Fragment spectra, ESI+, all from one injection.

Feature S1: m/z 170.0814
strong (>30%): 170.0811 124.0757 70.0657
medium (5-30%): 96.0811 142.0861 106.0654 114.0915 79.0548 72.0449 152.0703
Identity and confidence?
Assigned ions: 124.0757 C7H10NO+, 96.0811 C6H10N+, 70.0657 C4H8N+. The ion is C8H12NO3+. tR 0.8 min.
Chance of each structure for C8H11NO3 [M+H]+: 13% CC1OC(=O)C2CCCN2C1=O | 87% something else

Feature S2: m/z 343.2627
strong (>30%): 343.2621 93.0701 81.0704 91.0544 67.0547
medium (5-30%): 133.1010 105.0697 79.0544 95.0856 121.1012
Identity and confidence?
Fragment formulas: 93.0701 C7H9+, 91.0544 C7H7+, 81.0704 C6H9+. The ion is C23H35O2+. Likely class: Fatty Acyls. tR 0.2 min.

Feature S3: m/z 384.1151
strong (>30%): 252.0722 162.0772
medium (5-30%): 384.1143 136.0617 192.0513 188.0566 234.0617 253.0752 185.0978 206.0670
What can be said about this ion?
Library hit: S-N6-succinyladenosine; C14H17N5O8; [M+H]+; n1cnc(NC(CC(=O)O)C(=O)O)c2ncn(C3OC(CO)C(O)C3O)c12. Class: Nucleosides, nucleotides, and analogues / Purine nucleosides. tR 0.8 min.

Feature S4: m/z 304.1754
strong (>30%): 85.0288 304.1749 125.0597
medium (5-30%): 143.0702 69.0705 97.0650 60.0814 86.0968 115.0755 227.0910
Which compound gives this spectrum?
Main product ions: 143.0702 C7H11O3+, 125.0597 C7H9O2+, 85.0288 C4H5O2+, 69.0705 C5H9+. Fragments are those of a acylcarnitine. Mass fits CAR 7:1;O2, C14H25NO6, as [M+H]+. tR 0.8 min.

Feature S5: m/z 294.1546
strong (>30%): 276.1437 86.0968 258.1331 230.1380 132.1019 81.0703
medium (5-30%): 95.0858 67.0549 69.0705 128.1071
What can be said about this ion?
C12H24NO7+; most likely C12H23NO7 as [M+H]+. No structure assigned. tR 0.6 min.
Chance of each structure for C12H23NO7 [M+H]+: 39% CC(C)CC(NC(C=O)C(O)C(O)C(O)CO)C(=O)O | 7% CC(C)CC(N)C(=O)OCC(O)C(O)C(O)C(O)C=O | 4% CCC(C)C(NC(C=O)C(O)C(O)C(O)CO)C(=O)O (in silico) | 3% CC(C)(C)C(N)C(=O)OCC(=O)C(O)C(O)C(O)CO | 3% CCC(C)C(N)C(=O)OC(C=O)C(O)C(O)C(O)CO | 44% something else

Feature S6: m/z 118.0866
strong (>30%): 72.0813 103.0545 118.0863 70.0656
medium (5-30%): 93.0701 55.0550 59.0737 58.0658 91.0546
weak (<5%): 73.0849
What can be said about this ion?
Assigned ions: 72.0813 C4H10N+, 70.0656 C4H8N+. The ion is C5H12NO2+. Likely class: Carboxylic acids and derivatives. Possibly formed in the source. tR 0.7 min.

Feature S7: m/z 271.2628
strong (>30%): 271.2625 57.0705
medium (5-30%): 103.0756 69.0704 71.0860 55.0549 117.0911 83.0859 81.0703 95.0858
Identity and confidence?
Main product ions: 103.0756 C5H11O2+, 57.0705 C4H9+. C17H35O2+; most likely C17H34O2 as [M+H]+. No structure assigned. Likely class: Fatty Acyls. tR 0.0 min.
Chance of each structure for C17H34O2 [M+H]+: 21% Methyl hexadecanoate, CCCCCCCCCCCCCCCC(=O)OC | 79% something else

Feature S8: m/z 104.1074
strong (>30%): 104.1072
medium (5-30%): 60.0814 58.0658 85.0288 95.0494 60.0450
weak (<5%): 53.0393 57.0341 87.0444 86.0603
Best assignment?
The ion is C5H14NO+. Likely class: Organonitrogen compounds. Possibly formed in the source. tR 0.7 min.

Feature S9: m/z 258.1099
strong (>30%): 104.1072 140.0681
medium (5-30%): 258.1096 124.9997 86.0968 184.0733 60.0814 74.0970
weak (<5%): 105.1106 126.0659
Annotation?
Fragment formulas: 184.0733 C5H15NO4P+, 124.9997 C2H6O4P+, 104.1072 C5H14NO+, 86.0968 C5H12N+. The ion is C8H21NO6P+. Likely class: Glycerophospholipids. tR 0.3 min.

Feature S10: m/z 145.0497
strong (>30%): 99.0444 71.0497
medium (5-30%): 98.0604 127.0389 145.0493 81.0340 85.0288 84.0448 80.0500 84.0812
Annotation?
The ion is C6H9O4+. tR 0.6 min.

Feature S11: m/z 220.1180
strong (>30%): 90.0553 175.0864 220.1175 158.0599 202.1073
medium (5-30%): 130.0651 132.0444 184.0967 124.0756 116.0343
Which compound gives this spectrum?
Fragment formulas: 202.1073 C9H16NO4+, 132.0444 C8H6NO+, 130.0651 C9H8N+, 90.0553 C3H8NO2+. pantothenic acid, CC(C)(CO)C(O)C(=O)NCCC(=O)O; C9H17NO5, [M+H]+. No standard was run. tR 0.8 min.
Chance of each structure for C9H17NO5 [M+H]+: 94% pantothenic acid, CC(C)(CO)C(O)C(=O)NCCC(=O)O | 6% something else

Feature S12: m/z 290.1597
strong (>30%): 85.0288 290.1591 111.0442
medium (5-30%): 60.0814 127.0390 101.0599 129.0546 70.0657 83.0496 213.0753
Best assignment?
Main product ions: 127.0390 C6H7O3+, 111.0442 C6H7O2+, 85.0288 C4H5O2+, 60.0814 C3H10N+. Fragments are those of a acylcarnitine. Mass fits CAR 6:1;O2, C13H23NO6, as [M+H]+. tR 0.7 min.

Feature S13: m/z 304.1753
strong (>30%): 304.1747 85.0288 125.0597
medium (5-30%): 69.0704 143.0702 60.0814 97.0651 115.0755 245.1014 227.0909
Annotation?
Assigned ions: 143.0702 C7H11O3+, 125.0597 C7H9O2+, 97.0651 C6H9O+, 85.0288 C4H5O2+, 69.0704 C5H9+, 60.0814 C3H10N+. Level 3: CAR 7:1;O2 | C14H25NO6 | [M+H]+. tR 0.6 min.

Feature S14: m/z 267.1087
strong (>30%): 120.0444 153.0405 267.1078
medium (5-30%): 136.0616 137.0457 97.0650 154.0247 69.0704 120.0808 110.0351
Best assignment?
Main product ions: 153.0405 C5H5N4O2+, 136.0616 C4H10NO4+, 120.0444 C7H6NO+. C11H15N4O4+; most likely C11H14N4O4 as [M+H]+. No structure assigned. tR 0.7 min.

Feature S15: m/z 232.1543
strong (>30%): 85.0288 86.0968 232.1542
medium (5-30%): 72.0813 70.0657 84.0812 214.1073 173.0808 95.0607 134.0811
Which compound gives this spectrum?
Fragments: 86.0968 C5H12N+, 85.0288 C4H5O2+, 72.0813 C4H10N+, 70.0657 C4H8N+. acylcarnitine; CAR 4:0; C11H21NO4; [M+H]+. tR 0.8 min.

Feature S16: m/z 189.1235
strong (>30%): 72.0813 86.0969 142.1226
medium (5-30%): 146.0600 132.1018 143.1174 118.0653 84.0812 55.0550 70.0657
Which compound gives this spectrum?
Main product ions: 143.1174 C7H15N2O+, 132.1018 C6H14NO2+, 118.0653 C8H8N+, 86.0969 C5H12N+, 84.0812 C5H10N+, 72.0813 C4H10N+. C8H17N2O3+; most likely C8H16N2O3 as [M+H]+. No structure assigned. tR 0.6 min.
Chance of each structure for C8H16N2O3 [M+H]+: 6% Gly-Ile, CCC(C)C(NC(=O)CN)C(=O)O | 4% Ala-Val, CC(N)C(=O)NC(C(=O)O)C(C)C | 3% Val-L-Ala, CC(NC(=O)C(N)C(C)C)C(=O)O | 87% something else

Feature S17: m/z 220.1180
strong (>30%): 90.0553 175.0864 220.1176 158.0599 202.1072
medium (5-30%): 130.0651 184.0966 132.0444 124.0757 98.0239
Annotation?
pantothenic acid, CC(C)(CO)C(O)C(=O)NCCC(=O)O; C9H17NO5, [M+H]+. No standard was run. tR 0.6 min.
Chance of each structure for C9H17NO5 [M+H]+: 93% pantothenic acid, CC(C)(CO)C(O)C(=O)NCCC(=O)O | 7% something else

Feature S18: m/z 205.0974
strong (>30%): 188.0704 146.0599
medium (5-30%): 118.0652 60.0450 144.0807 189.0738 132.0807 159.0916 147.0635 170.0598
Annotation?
Fragment formulas: 188.0704 C11H10NO2+, 159.0916 C10H11N2+, 146.0599 C9H8NO+, 144.0807 C10H10N+, 132.0807 C9H10N+, 118.0652 C8H8N+. Tryptophan, C11H12N2O2, [M+H]+, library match (level 2). SMILES NC(Cc1c[nH]c2ccccc12)C(=O)O The spectrum does not separate it from O=C(O)CNCc1c[nH]c2ccccc12. (Organoheterocyclic compounds > Indoles and derivatives). tR 0.8 min.

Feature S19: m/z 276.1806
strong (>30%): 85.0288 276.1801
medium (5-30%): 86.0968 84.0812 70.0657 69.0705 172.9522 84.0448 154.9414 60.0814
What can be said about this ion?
Assigned ions: 86.0968 C5H12N+, 85.0288 C4H5O2+, 84.0812 C5H10N+, 84.0448 C4H6NO+, 70.0657 C4H8N+, 69.0705 C5H9+. acylcarnitine; CAR 6:0;O; C13H25NO5; [M+H]+. The places of the oxygens and of any double bond are not determined. tR 0.8 min.

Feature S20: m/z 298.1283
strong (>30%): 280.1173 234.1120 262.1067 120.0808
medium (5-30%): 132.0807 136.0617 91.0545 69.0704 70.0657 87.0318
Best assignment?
Main product ions: 280.1173 C14H18NO5+, 262.1067 C14H16NO4+, 234.1120 C13H16NO3+. C14H20NO6+; most likely C14H19NO6 as [M+H]+. No structure assigned. Likely class: Carboxylic acids and derivatives. tR 0.7 min.
Chance of each structure for C14H19NO6 [M+H]+: 24% O=C(O)C(Cc1ccccc1)NCC1(O)OCC(O)C1O | 19% O=C(O)C(Cc1ccccc1)NCC(=O)C(O)C(O)CO | 57% something else

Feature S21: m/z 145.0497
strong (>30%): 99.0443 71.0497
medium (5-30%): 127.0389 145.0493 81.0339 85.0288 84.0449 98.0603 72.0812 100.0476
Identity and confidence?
Fragments: 127.0389 C6H7O3+, 99.0443 C5H7O2+, 71.0497 C4H7O+. The ion is C6H9O4+. tR 0.7 min.

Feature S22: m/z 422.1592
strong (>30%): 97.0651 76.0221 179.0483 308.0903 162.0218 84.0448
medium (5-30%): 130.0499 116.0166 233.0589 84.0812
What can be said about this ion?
Peaks explained: 308.0903 C10H18N3O6S+, 179.0483 C5H11N2O3S+, 97.0651 C6H9O+, 76.0221 C2H6NS+. Level 3: related to the [M+H]+ ion of 4-hydroxynonenal glutathione, CCCCCC(O)C(CC=O)SCC(NC(=O)CCC(N)C(=O)O)C(=O)NCC(=O)O, with -C3H6 (-42.0470 Da). That gives C16H27N3O8S ([M+H]+). Treat the relationship as a lead only. tR 0.8 min.

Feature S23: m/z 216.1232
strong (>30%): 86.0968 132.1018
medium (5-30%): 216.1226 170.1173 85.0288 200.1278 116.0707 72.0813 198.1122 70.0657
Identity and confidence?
Fragments: 132.1018 C6H14NO2+, 86.0968 C5H12N+. The ion is C10H18NO4+. Likely class: Carboxylic acids and derivatives. tR 0.8 min.

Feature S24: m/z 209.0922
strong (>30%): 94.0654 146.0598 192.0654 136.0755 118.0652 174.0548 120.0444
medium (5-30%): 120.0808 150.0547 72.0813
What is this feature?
Main product ions: 192.0654 C10H10NO3+, 146.0598 C9H8NO+, 136.0755 C8H10NO+, 94.0654 C6H8N+. Level 3: C10H12N2O3 | [M+H]+ | Kynurenine or isomer | Nc1ccccc1C(=O)CC(N)C(=O)O. Compound class: Organic oxygen compounds > Organooxygen compounds. tR 0.5 min.

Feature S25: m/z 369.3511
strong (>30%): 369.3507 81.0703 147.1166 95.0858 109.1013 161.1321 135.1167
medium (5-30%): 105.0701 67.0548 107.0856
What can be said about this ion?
Main product ions: 147.1166 C11H15+, 95.0858 C7H11+, 81.0703 C6H9+. The ion is C27H45+. Likely class: Steroids and steroid derivatives. tR 0.2 min.

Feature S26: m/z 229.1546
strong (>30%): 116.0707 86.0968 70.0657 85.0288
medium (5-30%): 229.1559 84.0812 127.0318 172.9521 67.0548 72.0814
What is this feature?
Assigned ions: 116.0707 C5H10NO2+, 86.0968 C5H12N+. C11H21N2O3+; most likely C11H20N2O3 as [M+H]+. No structure assigned. Likely class: Carboxylic acids and derivatives. tR 0.7 min.
Chance of each structure for C11H20N2O3 [M+H]+: 18% Leucylproline, CC(C)CC(N)C(=O)N1CCCC1C(=O)O | 82% something else

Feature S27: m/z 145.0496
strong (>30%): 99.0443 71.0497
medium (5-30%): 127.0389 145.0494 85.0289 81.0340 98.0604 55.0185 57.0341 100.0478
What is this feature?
Peaks explained: 127.0389 C6H7O3+, 99.0443 C5H7O2+, 85.0289 C4H5O2+, 81.0340 C5H5O+, 71.0497 C4H7O+, 55.0185 C3H3O+. The ion is C6H9O4+. tR 0.2 min.

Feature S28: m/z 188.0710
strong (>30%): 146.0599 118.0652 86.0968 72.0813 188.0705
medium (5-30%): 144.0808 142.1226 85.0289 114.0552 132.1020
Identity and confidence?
Fragments: 146.0599 C9H8NO+, 144.0808 C10H10N+, 118.0652 C8H8N+, 85.0289 C4H5O2+. The ion is C11H10NO2+. tR 0.6 min.

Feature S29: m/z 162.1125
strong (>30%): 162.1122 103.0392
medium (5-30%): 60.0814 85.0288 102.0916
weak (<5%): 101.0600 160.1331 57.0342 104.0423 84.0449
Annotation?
Main product ions: 103.0392 C4H7O3+, 102.0916 C5H12NO+, 101.0600 C5H9O2+, 85.0288 C4H5O2+, 60.0814 C3H10N+, 57.0342 C3H5O+. The ion is C7H16NO3+. Likely class: Organonitrogen compounds. tR 0.3 min.

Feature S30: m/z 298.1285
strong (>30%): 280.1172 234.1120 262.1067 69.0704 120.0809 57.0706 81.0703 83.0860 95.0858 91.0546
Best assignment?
Fragment formulas: 280.1172 C14H18NO5+, 262.1067 C14H16NO4+, 234.1120 C13H16NO3+. C14H20NO6+; most likely C14H19NO6 as [M+H]+. No structure assigned. tR 0.8 min.

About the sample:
Sample origin: Mus musculus
MS platform: Q Exactive Plus
This injection: method: C8 column, positive mode, Q Exactive Plus; material: liver; health: acute Chagas disease; strain: C3H/HeJ; treatment: infected, benznidazole; time: 17 days after infection
Title: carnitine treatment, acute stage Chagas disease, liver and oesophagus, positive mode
